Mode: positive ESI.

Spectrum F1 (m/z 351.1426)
79.0548: 17.6 = C6H7+
81.0704: 18.3 = C6H9+
93.0703: 38.6 = C7H9+
95.0859: 16.3 = C7H11+
107.0871: 28.0
135.1168: 14.9 = C10H15+
143.1064: 13.3 = C8H15O2+
149.0959: 30.6 = C10H13O+
231.0992: 20.6 = C12H16NaO3+ (loss of C4H8O4)
233.1146: 15.7 = C12H18NaO3+ (loss of C4H6O4)
291.1207: 86.7 = C14H20NaO5+ (loss of C2H4O2)
292.1239: 18.7
293.1358: 69.6 = C14H22NaO5+ (loss of C2H2O2)
351.1412: 100.0 = precursor
-> Ion C16H24NaO7+, likely [M+Na]+ of C16H24O7; structure open. Estimated probability 0.97. Observed at 3.7 min.

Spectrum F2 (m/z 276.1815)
81.0704: 32.7 = C6H9+ (loss of C7H17NO5)
93.0703: 6.3 = C7H9+ (loss of C6H17NO5)
95.0870: 10.2
121.1013: 20.5 = C9H13+ (loss of C4H13NO5)
139.1116: 100.0 = C9H15O+ (loss of C4H11NO4)
140.1169: 12.1
199.1327: 36.4 = C11H19O3+ (loss of C2H7NO2)
200.1362: 5.9
-> Ion C13H26NO5+, likely [M+NH4]+ of C13H22O5; structure open. Estimated probability 0.96. Observed at 3.7 min.

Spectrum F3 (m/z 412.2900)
87.0446: 88.7 = C4H7O2+
89.0611: 12.0
99.0810: 4.8 = C6H11O+
109.1016: 5.2 = C8H13+
115.0756: 6.1 = C6H11O2+
117.0912: 100.0 = C6H13O2+
118.0960: 7.9
133.0858: 7.1
143.1065: 6.2 = C8H15O2+
175.1328: 36.3 = C9H19O3+
199.1357: 8.6
233.1741: 8.2 = C12H25O4+ (loss of C7H17NO4)
353.1552: 6.5
395.2627: 8.8 = C19H39O8+ (loss of NH3)
-> Ion C19H42NO8+, likely [M+NH4]+ of C19H38O8; structure open. Estimated probability 0.93. Observed at 3.8 min.
Ranked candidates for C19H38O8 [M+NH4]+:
CC(O)COC(C)COC(C)COC(C)COC(C)COC(C)COC=O (in silico): 14%
CC(COC(C)COC(C)COC(C)COC(C)COC(C)CO)OC=O (in silico): 6%
not listed: 80%

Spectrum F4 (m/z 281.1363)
81.0704: 10.4 = C6H9+
83.0861: 4.9 = C6H11+ (loss of C7H11NaO5)
89.0611: 5.7
95.0859: 9.6 = C7H11+ (loss of C6H11NaO5)
97.1016: 5.8 = C7H13+ (loss of C6H9NaO5)
98.9846: 9.7
121.1012: 5.4 = C9H13+ (loss of C4H9NaO5)
139.1117: 22.5 = C9H15O+ (loss of C4H7NaO4)
183.1745: 6.0
199.1328: 4.4 = C11H19O3+ (loss of C2H3NaO2)
221.1145: 62.1 = C11H18NaO3+ (loss of C2H4O2)
222.1181: 9.2
223.1309: 4.5 = C11H20NaO3+ (loss of C2H2O2)
281.1356: 100.0 = precursor
-> Ion C13H22NaO5+, likely [M+Na]+ of C13H22O5; structure open. Estimated probability 0.99. Observed at 3.7 min.

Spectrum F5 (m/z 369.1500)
81.0705: 4.2 = C6H9+
89.0602: 15.0 = C4H9O2+
101.0600: 100.0 = C5H9O2+
102.0632: 8.8
107.0858: 4.7 = C8H11+
124.0873: 4.8
133.0858: 7.7
178.0319: 16.5
249.1091: 15.7 = C12H18NaO4+ (loss of C4H8O4)
309.1305: 44.6 = C14H22NaO6+ (loss of C2H4O2)
310.1329: 8.9
369.1511: 95.8 = precursor
-> Ion C16H26NaO8+, likely [M+Na]+ of C16H26O8; structure open. Estimated probability 0.92. Observed at 3.6 min.

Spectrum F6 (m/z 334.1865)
83.0497: 23.9 = C5H7O+
109.1015: 4.7 = C8H13+
137.0960: 100.0 = C9H13O+ (loss of C6H15NO6)
138.0993: 11.8
197.1171: 12.1 = C11H17O3+ (loss of C4H11NO4)
-> Ion C15H28NO7+, likely [M+NH4]+ of C15H24O7; structure open. Estimated probability 0.99. Observed at 3.8 min.
Ranked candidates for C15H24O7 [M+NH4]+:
(3,4-diacetyloxy-6-propan-2-yloxan-2-yl)methyl acetate, CC(=O)OCC1OC(C(C)C)CC(OC(C)=O)C1OC(C)=O: 12%
CC(=O)OC1OC(C(C)C)C(C)C(OC(C)=O)C1OC(C)=O: 10%
CC(=O)OC1C(C)OC(C(C)C)C(OC(C)=O)C1OC(C)=O: 7%
[(3R,4S,5S,6S)-4,5-diacetyloxy-6-butyloxan-3-yl] acetate, CCCCC1OCC(OC(C)=O)C(OC(C)=O)C1OC(C)=O: 5%
not listed: 66%

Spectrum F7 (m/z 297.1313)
81.0712: 3.6
87.0454: 3.3
95.0861: 5.3 = C7H11+
109.1028: 4.1
121.1016: 3.7 = C9H13+ (loss of C4H9NaO6)
133.0666: 4.4
137.0977: 5.0
155.1085: 3.3
177.0914: 6.6 = C11H13O2+ (loss of C2H9NaO4)
186.2240: 3.7
199.0575: 7.5 = C7H12NaO5+ (loss of C6H10O)
237.1094: 40.8 = C11H18NaO4+ (loss of C2H4O2)
238.1168: 6.0
297.1306: 100.0 = precursor
-> Ion C13H22NaO6+, likely [M+Na]+ of C13H22O6; structure open. Estimated probability 0.97. Observed at 3.5 min.

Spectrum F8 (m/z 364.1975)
79.0548: 9.8 = C6H7+
81.0704: 9.5 = C6H9+
93.0703: 15.3 = C7H9+
105.0702: 10.0 = C8H9+
107.0858: 97.4 = C8H11+
108.0892: 10.6
121.1013: 57.0 = C9H13+
131.0857: 9.1 = C10H11+
149.0960: 100.0 = C10H13O+
150.0994: 13.4
167.1065: 72.5 = C10H15O2+ (loss of C6H15NO6)
185.1172: 9.2 = C10H17O3+ (loss of C6H13NO5)
227.1275: 83.4 = C12H19O4+ (loss of C4H11NO4)
228.1310: 12.5
-> Ion C16H30NO8+, likely [M+NH4]+ of C16H26O8; structure open. Estimated probability 0.98. Observed at 3.7 min.

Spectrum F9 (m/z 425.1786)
93.0703: 5.7 = C7H9+
105.0701: 5.9 = C8H9+
119.0856: 4.8 = C9H11+
121.1013: 6.9 = C9H13+
145.1010: 9.6 = C11H13+
163.1116: 23.8 = C11H15O+
223.1326: 12.3 = C13H19O3+
283.1533: 6.8
305.1354: 51.4 = C15H22NaO5+ (loss of C4H8O4)
306.1388: 10.9
365.1565: 85.0 = C17H26NaO7+ (loss of C2H4O2)
366.1601: 20.0
367.1707: 6.2
425.1774: 100.0 = precursor
-> Ion C19H30NaO9+, likely [M+Na]+ of C19H30O9; structure open. Estimated probability 0.96. Observed at 3.7 min.
Ranked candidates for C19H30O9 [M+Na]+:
CCC(OC(C)=O)C(C)C1OC(OC(C)=O)(C(=O)OC)CC(OC(C)=O)C1C: 7%
CC(=O)OCC(OC(C)=O)C(OC(C)=O)C1OC(C)(C)CC(OC(C)=O)C1C: 5%
CCC(OC(C)=O)C(OC(C)=O)C1OC(C)(C(=O)OC)CC(OC(C)=O)C1C: 4%
CCC(OC(C)=O)C(OC(C)=O)C1OC(OC(C)=O)(C(=O)OC)CC(C)C1C: 4%
not listed: 80%

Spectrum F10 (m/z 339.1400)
83.0497: 5.0 = C5H7O+
137.0959: 8.9 = C9H13O+
219.0989: 40.8 = C11H16NaO3+ (loss of C4H8O4)
220.1021: 6.5
254.1731: 4.2
279.1199: 100.0 = C13H20NaO5+ (loss of C2H4O2)
280.1233: 17.6
339.1403: 43.0 = precursor
-> Ion C15H24NaO7+, likely [M+Na]+ of C15H24O7; structure open. Estimated probability 0.93. Observed at 3.8 min.
Ranked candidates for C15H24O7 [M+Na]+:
CC(=O)OCC(OC(C)=O)C1(C)CCC(C(C)OC(C)=O)O1: 9%
CC(=O)OC(C)C1OC(OC(C)=O)C(OC(C)=O)C(C)C1C: 8%
CC(=O)OCC1CC(C)C(OC(C)=O)C(OC(C)=O)C(C)O1: 7%
CCC1OC(COC(C)=O)C(OC(C)=O)C(C)C1OC(C)=O: 4%
not listed: 72%

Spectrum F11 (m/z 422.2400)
81.0712: 27.9
83.0497: 100.0 = C5H7O+
89.0602: 27.9 = C4H9O2+
91.0546: 20.7 = C7H7+
105.0702: 38.6 = C8H9+
119.0858: 33.6 = C9H11+
121.1013: 26.2 = C9H13+
143.0703: 52.2 = C7H11O3+
147.1167: 69.0 = C11H15+
149.0233: 53.8 = C8H5O3+
165.1274: 51.7 = C11H17O+
193.0494: 74.6 = C10H9O4+
225.1484: 22.4 = C13H21O3+ (loss of C6H15NO6)
285.1692: 33.0 = C15H25O5+ (loss of C4H11NO4)
-> Ion C19H36NO9+, likely [M+NH4]+ of C19H32O9; structure open. Likely class: Carboxylic acids and derivatives. Estimated probability 0.91. Observed at 3.8 min.

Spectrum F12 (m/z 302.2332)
87.0445: 100.0 = C4H7O2+
88.0478: 4.7
93.0703: 4.3 = C7H9+
107.0858: 12.9 = C8H11+ (loss of C8H21NO4)
121.1013: 11.9 = C9H13+ (loss of C7H19NO4)
149.0959: 7.6 = C10H13O+ (loss of C6H19NO3)
156.1747: 6.2 = C10H22N+ (loss of C6H10O4)
167.1065: 16.3
185.1171: 12.5 = C10H17O3+ (loss of C6H15NO)
227.1274: 19.4
242.2110: 25.8 = C14H28NO2+ (loss of C2H4O2)
243.2148: 4.7
302.2322: 61.1 = precursor
-> Composition C16H32NO4+; not identified further. Estimated probability 0.98. Observed at 3.7 min.

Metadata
Species: Homo sapiens
MS platform: Q Exactive
Preparation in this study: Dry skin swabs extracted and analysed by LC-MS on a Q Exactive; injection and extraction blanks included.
Sample: time: 2 days since placement; material: skin swab, left hip (dry swab); clinical group: pre rupture
Data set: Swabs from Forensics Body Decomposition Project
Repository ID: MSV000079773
